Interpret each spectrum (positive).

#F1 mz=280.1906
• 79.0549 / 10% = C6H7+
• 81.0705 / 69% = C6H9+
• 109.0652 / 27% = C7H9O+
• 109.1017 / 5% = C8H13+
• 112.0759 / 5% = C6H10NO+
• 126.0917 / 6% = C7H12NO+
• 154.1228 / 28% = C9H16NO+
• 172.1333 / 19% = C9H18NO2+
• 234.1848 / 5%
• 280.1909 / 100% = C16H26NO3+ (precursor)
Annotation?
The ion is C16H26NO3+. Observed at 345 s.

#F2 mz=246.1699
• 81.0705 / 7% = C6H9+
• 93.0705 / 8% = C7H9+
• 107.0859 / 65% = C8H11+
• 109.1016 / 6% = C8H13+
• 123.1171 / 100% = C9H15+
• 133.1012 / 6% = C10H13+
• 151.1119 / 15% = C10H15O+
• 169.1222 / 9% = C10H17O2+
• 183.1387 / 6% = C11H19O2+
• 211.1331 / 10% = C12H19O3+
What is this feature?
C12H24NO4+; most likely C12H20O4 as [M+NH4]+. No structure assigned. Observed at 346 s.

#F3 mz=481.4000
• 81.0704 / 5% = C6H9+
• 84.0816 / 4% = C5H10N+
• 89.0602 / 2%
• 95.0861 / 2%
• 117.0551 / 3% = C5H9O3+
• 123.1171 / 8% = C9H15+
• 133.0862 / 1%
• 140.1435 / 41% = C9H18N+
• 342.2643 / 10% = C19H36NO4+
• 481.4002 / 100% = C28H53N2O4+ (precursor)
Which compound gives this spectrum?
C28H53N2O4+; most likely C28H52N2O4 as [M+H]+. No structure assigned. Likely class: Fatty Acyls. Observed at 348 s.
Ranked candidates for C28H52N2O4 [M+H]+: Bis(2,2,6,6-tetramethyl-4-piperidyl)sebacate, CC1(C)CC(OC(=O)CCCCCCCCC(=O)OC2CC(C)(C)NC(C)(C)C2)CC(C)(C)N1: 16% | CC1(C)CC(OC(=O)C(CCCCCCCC(=O)O)C2CC(C)(C)NC(C)(C)C2)CC(C)(C)N1: 4% | bis(2,2,4,6-tetramethylpiperidin-4-yl) decanedioate, CC1CC(C)(OC(=O)CCCCCCCCC(=O)OC2(C)CC(C)NC(C)(C)C2)CC(C)(C)N1: 3% | bis(2,2,6,6-tetramethylpiperidin-3-yl) decanedioate, CC1(C)CCC(OC(=O)CCCCCCCCC(=O)OC2CCC(C)(C)NC2(C)C)C(C)(C)N1: 3% | not listed: 74%

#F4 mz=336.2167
• 84.0814 / 24% = C5H10N+
• 105.0707 / 1%
• 109.1015 / 1%
• 121.1017 / 1%
• 128.0709 / 2%
• 130.0864 / 100% = C6H12NO2+
• 149.0957 / 1%
• 318.2069 / 1%
• 319.1541 / 2%
• 336.2176 / 18% = C19H30NO4+ (precursor)
Best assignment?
The ion is C19H30NO4+. Observed at 353 s.

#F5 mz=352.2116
• 84.0813 / 30% = C5H10N+
• 130.0863 / 100% = C6H12NO2+
• 135.0810 / 3%
• 146.0814 / 4%
• 147.0806 / 3%
• 174.1495 / 4% = C9H20NO2+
• 223.1343 / 7% = C13H19O3+
• 271.1331 / 3%
• 289.1439 / 4% = C17H21O4+
• 352.2131 / 16% = C19H30NO5+ (precursor)
What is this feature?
The ion is C19H30NO5+. Likely class: Carboxylic acids and derivatives. Observed at 354 s.

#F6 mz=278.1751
• 79.0549 / 13% = C6H7+
• 81.0705 / 76% = C6H9+
• 107.0859 / 8% = C8H11+
• 109.0651 / 34% = C7H9O+
• 126.0918 / 5% = C7H12NO+
• 152.1070 / 12% = C9H14NO+
• 153.0909 / 5% = C9H13O2+
• 170.1175 / 22% = C9H16NO2+
• 232.1699 / 4% = C15H22NO+
• 278.1748 / 100% = C16H24NO3+ (precursor)
Identity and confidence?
The ion is C16H24NO3+. Observed at 354 s.

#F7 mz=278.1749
• 79.0549 / 12% = C6H7+
• 81.0705 / 70% = C6H9+
• 107.0859 / 9% = C8H11+
• 109.0652 / 31% = C7H9O+
• 110.0604 / 4% = C6H8NO+
• 126.0915 / 4% = C7H12NO+
• 152.1070 / 12% = C9H14NO+
• 153.0909 / 5% = C9H13O2+
• 170.1176 / 20% = C9H16NO2+
• 278.1750 / 100% = C16H24NO3+ (precursor)
Identity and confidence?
The ion is C16H24NO3+. Observed at 359 s.

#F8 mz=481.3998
• 81.0705 / 6% = C6H9+
• 84.0814 / 5% = C5H10N+ tetrahydropyridinium (piperidine type)
• 89.0601 / 1%
• 95.0858 / 1%
• 123.1171 / 9% = C9H15+
• 140.1434 / 45% = C9H18N+ from *C1CC(C)(C)NC(C)(C)C1
• 342.2639 / 10% = C19H36NO4+ from *OC(=O)CCCCCCCCC(=O)OC1CC(C)(C)NC(C)(C)C1
• 464.3706 / 1%
• 481.4002 / 100% = C28H53N2O4+ (precursor)
Which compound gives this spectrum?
Neutral formula C28H52N2O4 ([M+H]+); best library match Bis(2,2,6,6-tetramethyl-4-piperidyl)sebacate, SMILES C1(C)(C)CC(OC(=O)CCCCCCCCC(=O)OC2CC(C)(C)NC(C)(C)C2)CC(C)(C)N1. Class: Fatty Acyls. Observed at 359 s.

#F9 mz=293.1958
• 101.0602 / 100% = C5H9O2+
• 137.0602 / 2%
• 177.0913 / 1%
• 205.1226 / 1%
• 233.1174 / 1%
• 257.1531 / 1%
• 275.1280 / 1%
• 275.1628 / 3%
What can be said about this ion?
C14H29O6+; most likely C14H28O6 as [M+H]+. No structure assigned. Observed at 362 s.
Ranked candidates for C14H28O6 [M+H]+: CCC(=O)OCCOCCOCCOCCOC(C)C (in silico): 5% | CC(=O)OCC(C)OCC(C)OCC(C)OCC(C)O (in silico): 4% | CC(=O)OC(C)COC(C)COC(C)COC(C)CO (in silico): 3% | not listed: 88%

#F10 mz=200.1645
• 81.0705 / 99% = C6H9+
• 85.0654 / 44% = C5H9O+
• 95.0861 / 100% = C7H11+
• 105.0703 / 15% = C8H9+
• 119.0857 / 15% = C9H11+
• 121.1015 / 14% = C9H13+
• 123.1171 / 16% = C9H15+
• 147.1169 / 49% = C11H15+
• 165.1275 / 37% = C11H17O+
• 183.1380 / 15% = C11H19O2+
Identity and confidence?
The ion is C11H22NO2+. Observed at 364 s.

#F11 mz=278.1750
• 79.0549 / 12% = C6H7+
• 81.0705 / 71% = C6H9+
• 107.0859 / 8% = C8H11+
• 109.0652 / 31% = C7H9O+
• 126.0916 / 4% = C7H12NO+
• 152.1070 / 11% = C9H14NO+
• 153.0910 / 4% = C9H13O2+
• 170.1176 / 19% = C9H16NO2+
• 232.1698 / 4% = C15H22NO+
• 278.1750 / 100% = C16H24NO3+ (precursor)
What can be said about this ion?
The ion is C16H24NO3+. Observed at 364 s.

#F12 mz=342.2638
• 81.0705 / 11% = C6H9+
• 84.0815 / 6% = C5H10N+
• 88.0762 / 13% = C4H10NO+
• 95.0861 / 3% = C7H11+
• 107.0861 / 6% = C8H11+
• 123.1170 / 24% = C9H15+
• 140.1434 / 13% = C9H18N+
• 154.1227 / 10% = C9H16NO+
• 155.1263 / 3%
• 342.2649 / 100% = C19H36NO4+ (precursor)
Identity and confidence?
The ion is C19H36NO4+. Observed at 365 s.

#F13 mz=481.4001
• 81.0706 / 6% = C6H9+
• 84.0814 / 5% = C5H10N+ tetrahydropyridinium (piperidine type)
• 95.0859 / 1%
• 123.1171 / 10% = C9H15+
• 140.1435 / 43% = C9H18N+ from *C1CC(C)(C)NC(C)(C)C1
• 337.1935 / 1%
• 342.2638 / 10% = C19H36NO4+ from *OC(=O)CCCCCCCCC(=O)OC1CC(C)(C)NC(C)(C)C1
• 378.7544 / 1%
• 437.2211 / 2%
• 481.4003 / 100% = C28H53N2O4+ (precursor)
Annotation?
Putatively Bis(2,2,6,6-tetramethyl-4-piperidyl)sebacate (C28H52N2O4, [M+H]+): CC1(C)CC(OC(=O)CCCCCCCCC(=O)OC2CC(C)(C)NC(C)(C)C2)CC(C)(C)N1. Observed at 365 s.

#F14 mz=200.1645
• 81.0705 / 100% = C6H9+
• 85.0654 / 47% = C5H9O+
• 95.0861 / 98% = C7H11+
• 105.0703 / 14% = C8H9+
• 119.0858 / 13% = C9H11+
• 121.1014 / 13% = C9H13+
• 123.1171 / 15% = C9H15+
• 147.1169 / 52% = C11H15+
• 165.1275 / 33% = C11H17O+
• 183.1381 / 17% = C11H19O2+
What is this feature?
The ion is C11H22NO2+. Observed at 370 s.

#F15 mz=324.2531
• 84.0814 / 24% = C5H10N+
• 101.0602 / 5%
• 107.0859 / 2% = C8H11+
• 109.1016 / 3% = C8H13+
• 116.0710 / 15%
• 121.1015 / 3% = C9H13+
• 130.0865 / 100% = C6H12NO2+
• 142.0499 / 3%
• 306.2430 / 2%
• 324.2518 / 4% = C19H34NO3+ (precursor)
What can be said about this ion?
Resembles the [M+H]+ spectrum of FA 13:1 amide of leucine (m/z 326.2690); the precursor differs by -H2. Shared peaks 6, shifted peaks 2. That gives C19H33NO3 ([M+H]+). Treat the relationship as a lead only. Observed at 373 s.

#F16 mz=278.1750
• 79.0548 / 10% = C6H7+
• 81.0705 / 56% = C6H9+
• 107.0859 / 9% = C8H11+
• 109.0652 / 30% = C7H9O+
• 126.0916 / 8% = C7H12NO+
• 152.1071 / 8% = C9H14NO+
• 153.0912 / 5% = C9H13O2+
• 170.1176 / 11% = C9H16NO2+
• 232.1699 / 4% = C15H22NO+
• 278.1750 / 100% = C16H24NO3+ (precursor)
Annotation?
The ion is C16H24NO3+. Observed at 376 s.

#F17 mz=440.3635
• 114.1279 / 4% = C7H16N+
• 130.0655 / 4% = C9H8N+
• 130.0866 / 3%
• 144.0811 / 11% = C10H10N+
• 309.2897 / 3%
• 393.3267 / 33% = C27H41N2+
• 405.3270 / 26% = C28H41N2+
• 411.3373 / 64% = C27H43N2O+
• 423.3373 / 86% = C28H43N2O+
• 440.3634 / 100% = C28H46N3O+ (precursor)
What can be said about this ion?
C28H46N3O+; most likely C28H45N3O as [M+H]+. No structure assigned. Likely class: Indoles and derivatives. Observed at 380 s.

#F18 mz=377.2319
• 197.1325 / 68% = C15H17+
• 211.1480 / 20% = C16H19+
• 213.1276 / 26% = C15H17O+
• 215.1432 / 46% = C15H19O+
• 239.1794 / 38% = C18H23+
• 257.1543 / 27% = C17H21O2+
• 257.1904 / 100% = C18H25O+
• 281.1900 / 20% = C20H25O+
• 299.2005 / 58% = C20H27O2+
• 377.2318 / 28% = C22H33O5+ (precursor)
Best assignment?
The ion is C22H33O5+. Observed at 381 s.

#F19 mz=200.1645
• 81.0705 / 100% = C6H9+
• 85.0654 / 45% = C5H9O+
• 95.0860 / 95% = C7H11+
• 105.0702 / 13% = C8H9+
• 119.0857 / 15% = C9H11+
• 121.1013 / 14% = C9H13+
• 123.1171 / 14% = C9H15+
• 147.1168 / 55% = C11H15+
• 165.1275 / 36% = C11H17O+
• 183.1382 / 17% = C11H19O2+
Which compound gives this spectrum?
The ion is C11H22NO2+. Observed at 382 s.

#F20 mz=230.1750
• 81.0705 / 6% = C6H9+
• 83.0861 / 9% = C6H11+
• 93.0704 / 7% = C7H9+
• 107.0860 / 6% = C8H11+
• 149.1325 / 25% = C11H17+
• 166.1591 / 31% = C11H20N+
• 167.1431 / 10% = C11H19O+
• 184.1695 / 7% = C11H22NO+
• 194.1539 / 12% = C12H20NO+
• 212.1645 / 100% = C12H22NO2+
Identity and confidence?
C12H24NO3+; most likely C12H23NO3 as [M+H]+. No structure assigned. Likely class: Fatty Acyls. Observed at 385 s.
Ranked candidates for C12H23NO3 [M+H]+: 12-amino-12-oxododecanoic acid, NC(=O)CCCCCCCCCCC(=O)O (in silico): 21% | not listed: 79%

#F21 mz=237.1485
• 107.0860 / 6% = C8H11+
• 109.0652 / 6% = C7H9O+
• 133.1013 / 6% = C10H13+
• 135.0806 / 7% = C9H11O+
• 159.1169 / 29% = C12H15+
• 163.0753 / 10% = C10H11O2+
• 177.1274 / 10% = C12H17O+
• 181.0859 / 14%
• 219.1378 / 15% = C14H19O2+
• 237.1483 / 100% = C14H21O3+ (precursor)
Identity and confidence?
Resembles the [M+H]+ spectrum of parthenolide (C=C1C(=O)OC2C1CCC(C)=CCCC1(C)OC21, m/z 249.1485); the precursor differs by -C. (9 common, 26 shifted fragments) Ion C14H21O3+, neutral C14H20O3. The formula is firmer than the structure. Observed at 385 s.

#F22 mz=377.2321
• 197.1325 / 71% = C15H17+
• 211.1483 / 18% = C16H19+
• 213.1273 / 29% = C15H17O+
• 215.1431 / 46% = C15H19O+
• 239.1793 / 35% = C18H23+
• 257.1542 / 31% = C17H21O2+
• 257.1904 / 100% = C18H25O+
• 281.1901 / 21% = C20H25O+
• 299.2003 / 54%
• 377.2341 / 22% = C22H33O5+ (precursor)
What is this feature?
C22H33O5+; most likely C22H32O5 as [M+H]+. No structure assigned. Observed at 386 s.

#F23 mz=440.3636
• 130.0656 / 6% = C9H8N+
• 130.0865 / 7%
• 144.0809 / 15% = C10H10N+
• 174.1486 / 15%
• 393.3262 / 33% = C27H41N2+
• 405.1899 / 5%
• 405.3255 / 25%
• 411.3370 / 68% = C27H43N2O+
• 423.3371 / 89% = C28H43N2O+
• 440.3634 / 100% = C28H46N3O+ (precursor)
Best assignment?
C28H46N3O+; most likely C28H45N3O as [M+H]+. No structure assigned. Likely class: Indoles and derivatives. Observed at 388 s.

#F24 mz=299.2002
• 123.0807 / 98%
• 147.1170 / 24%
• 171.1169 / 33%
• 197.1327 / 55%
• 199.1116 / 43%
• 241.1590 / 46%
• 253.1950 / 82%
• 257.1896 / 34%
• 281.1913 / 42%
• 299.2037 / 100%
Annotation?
No confident match or formula. Observed at 388 s.

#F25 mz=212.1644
• 81.0705 / 54% = C6H9+
• 83.0861 / 42% = C6H11+
• 93.0704 / 47% = C7H9+
• 107.0858 / 35% = C8H11+
• 121.1014 / 25% = C9H13+
• 149.1325 / 92% = C11H17+
• 166.1590 / 100% = C11H20N+
• 167.1431 / 22% = C11H19O+
• 203.1668 / 28%
• 212.1641 / 92% = C12H22NO2+ (precursor)
Which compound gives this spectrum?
The ion is C12H22NO2+. Observed at 391 s.

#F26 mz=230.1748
• 81.0705 / 7% = C6H9+
• 83.0861 / 9% = C6H11+
• 93.0704 / 8% = C7H9+
• 149.1325 / 25% = C11H17+
• 166.1590 / 31% = C11H20N+
• 167.1431 / 9% = C11H19O+
• 184.1696 / 8% = C11H22NO+
• 194.1540 / 11% = C12H20NO+
• 195.1379 / 9% = C12H19O2+
• 212.1645 / 100% = C12H22NO2+
Which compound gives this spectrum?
C12H24NO3+; most likely C12H23NO3 as [M+H]+. No structure assigned. Observed at 391 s.
Ranked candidates for C12H23NO3 [M+H]+: 12-amino-12-oxododecanoic acid, NC(=O)CCCCCCCCCCC(=O)O (in silico): 21% | not listed: 79%

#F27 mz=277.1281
• 105.0186 / 9% = C3H5O4+
• 111.0080 / 1% = C5H3O3+
• 115.0392 / 3% = C5H7O3+
• 129.0184 / 12% = C5H5O4+
• 133.0496 / 18% = C5H9O4+
• 139.0026 / 4%
• 157.0147 / 3%
• 157.0496 / 100% = C7H9O4+
• 185.0445 / 2%
• 203.0912 / 3% = C9H15O5+
What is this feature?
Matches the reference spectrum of Triethyl citrate. Formula C12H20O7, ion [M+H]+, structure CCOC(=O)CC(O)(CC(=O)OCC)C(=O)OCC. Compound class: Carboxylic acids and derivatives. Observed at 395 s.

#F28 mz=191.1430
• 105.0703 / 15% = C8H9+
• 123.0807 / 13% = C8H11O+
• 133.1012 / 22% = C10H13+
• 135.0806 / 10% = C9H11O+
• 135.1169 / 12% = C10H15+
• 149.0962 / 22% = C10H13O+
• 151.1117 / 11% = C10H15O+
• 163.1118 / 27% = C11H15O+
• 175.1117 / 11% = C12H15O+
• 191.1430 / 100% = C13H19O+ (precursor)
Which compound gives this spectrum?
The ion is C13H19O+. Observed at 396 s.

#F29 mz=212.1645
• 81.0705 / 93% = C6H9+
• 83.0861 / 32% = C6H11+
• 93.0704 / 74% = C7H9+
• 107.0859 / 41% = C8H11+
• 121.1014 / 29% = C9H13+
• 149.1325 / 100% = C11H17+
• 159.1169 / 37% = C12H15+
• 166.1591 / 33% = C11H20N+
• 203.1670 / 70%
• 212.1652 / 52% = C12H22NO2+ (precursor)
Annotation?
The ion is C12H22NO2+. Observed at 397 s.

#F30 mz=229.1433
• 81.0705 / 27% = C6H9+
• 91.0548 / 14% = C7H7+
• 105.0703 / 20% = C8H9+
• 119.0858 / 20% = C9H11+
• 123.1170 / 19% = C9H15+
• 147.1169 / 100% = C11H15+
• 157.1012 / 17% = C12H13+
• 165.1275 / 43% = C11H17O+
• 175.1118 / 20% = C12H15O+
• 229.1434 / 74% = C12H21O4+ (precursor)
Annotation?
Level 3: C12H20O4 | [M+H]+ | FA 12:2;O2 or isomer. Belongs to fatty acid. Observed at 398 s.

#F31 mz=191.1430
• 105.0703 / 12% = C8H9+
• 123.0807 / 11% = C8H11O+
• 133.1013 / 20% = C10H13+
• 135.0806 / 9% = C9H11O+
• 135.1170 / 12% = C10H15+
• 149.0962 / 20% = C10H13O+
• 151.1118 / 10% = C10H15O+
• 163.1118 / 25% = C11H15O+
• 175.1118 / 9% = C12H15O+
• 191.1431 / 100% = C13H19O+ (precursor)
Identity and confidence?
The ion is C13H19O+. Observed at 401 s.

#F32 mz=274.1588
• 91.0547 / 2%
• 130.0653 / 1%
• 131.0857 / 100% = C10H11+
• 144.0809 / 58% = C10H10N+
• 175.1485 / 2%
• 176.0195 / 1%
• 216.0504 / 1%
• 239.1640 / 1%
• 255.9613 / 2%
• 274.1590 / 40% = C20H20N+ (precursor)
What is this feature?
C20H20N+; most likely C20H19N as [M+H]+. No structure assigned. Observed at 402 s.

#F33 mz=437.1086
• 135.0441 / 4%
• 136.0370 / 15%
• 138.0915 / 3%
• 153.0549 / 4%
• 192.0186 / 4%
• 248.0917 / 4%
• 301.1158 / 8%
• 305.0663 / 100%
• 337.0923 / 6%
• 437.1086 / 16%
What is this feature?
Not annotated. Observed at 403 s.

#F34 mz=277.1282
• 87.0083 / 2% = C3H3O3+
• 105.0187 / 7% = C3H5O4+
• 115.0391 / 3% = C5H7O3+
• 129.0184 / 11% = C5H5O4+
• 133.0497 / 18% = C5H9O4+
• 139.0027 / 4%
• 157.0149 / 2%
• 157.0496 / 100% = C7H9O4+
• 185.0447 / 2%
• 203.0913 / 3% = C9H15O5+
What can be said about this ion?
Level 2: Triethyl citrate | C12H20O7 | [M+H]+ | CCOC(=O)CC(O)(CC(=O)OCC)C(=O)OCC. Observed at 408 s.

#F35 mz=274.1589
• 91.0548 / 2%
• 131.0856 / 100% = C10H11+
• 144.0808 / 58% = C10H10N+
• 159.0809 / 2%
• 175.0156 / 2%
• 188.0186 / 1%
• 214.1803 / 2%
• 216.0502 / 3%
• 239.1644 / 1%
• 274.1590 / 40% = C20H20N+ (precursor)
Which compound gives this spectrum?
C20H20N+; most likely C20H19N as [M+H]+. No structure assigned. Observed at 409 s.

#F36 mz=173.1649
• 100.0762 / 5% = C5H10NO+
• 109.1015 / 2%
• 117.1025 / 18% = C5H13N2O+
• 130.1592 / 100% = C8H20N+
• 131.0857 / 2%
• 145.1011 / 2%
• 156.1383 / 12% = C9H18NO+
• 173.1646 / 74% = C9H21N2O+ (precursor)
What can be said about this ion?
C9H21N2O+; most likely C9H20N2O as [M+H]+. No structure assigned. Likely class: Organic carbonic acids and derivatives. Observed at 414 s.
Ranked candidates for C9H20N2O [M+H]+: 1,1-dibutylurea, CCCCN(CCCC)C(N)=O: 46% | not listed: 54%

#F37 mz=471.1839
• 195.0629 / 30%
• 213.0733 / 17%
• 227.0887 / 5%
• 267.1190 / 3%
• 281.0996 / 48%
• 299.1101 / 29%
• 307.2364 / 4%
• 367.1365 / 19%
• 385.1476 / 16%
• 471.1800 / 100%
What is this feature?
Not annotated. Observed at 414 s.

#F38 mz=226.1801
• 81.0704 / 34% = C6H9+
• 83.0860 / 29% = C6H11+
• 95.0860 / 30% = C7H11+
• 97.1016 / 19% = C7H13+
• 107.0858 / 25% = C8H11+
• 121.1013 / 23% = C9H13+
• 163.1480 / 43% = C12H19+
• 180.1745 / 92% = C12H22N+
• 208.1694 / 21% = C13H22NO+
• 226.1798 / 100% = C13H24NO2+ (precursor)
What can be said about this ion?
The ion is C13H24NO2+. Observed at 418 s.
Ranked candidates: 13-amino-13-oxotridecanoic acid, NC(=O)CCCCCCCCCCCC(=O)O as [M+H-H2O]+ (in silico): 9% | azacyclotetradecane-2,14-dione, O=C1CCCCCCCCCCCC(=O)N1 as [M+H]+: 3% | 12-(methylamino)-12-oxododecanoic acid, CNC(=O)CCCCCCCCCCC(=O)O as [M+H-H2O]+: 3% | not listed: 85%

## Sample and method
Source given for the study: environmental samples
MS platform: Q Exactive
Preparation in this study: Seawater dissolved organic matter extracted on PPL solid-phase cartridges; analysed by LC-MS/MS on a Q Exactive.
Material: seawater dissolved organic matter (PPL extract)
Extract: PPL solid phase extraction
Setting: coastal survey (MBHUI)
Title: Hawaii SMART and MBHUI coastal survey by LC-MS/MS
Keywords: DOM, Hawaii, Non-targeted LC-MS/MS
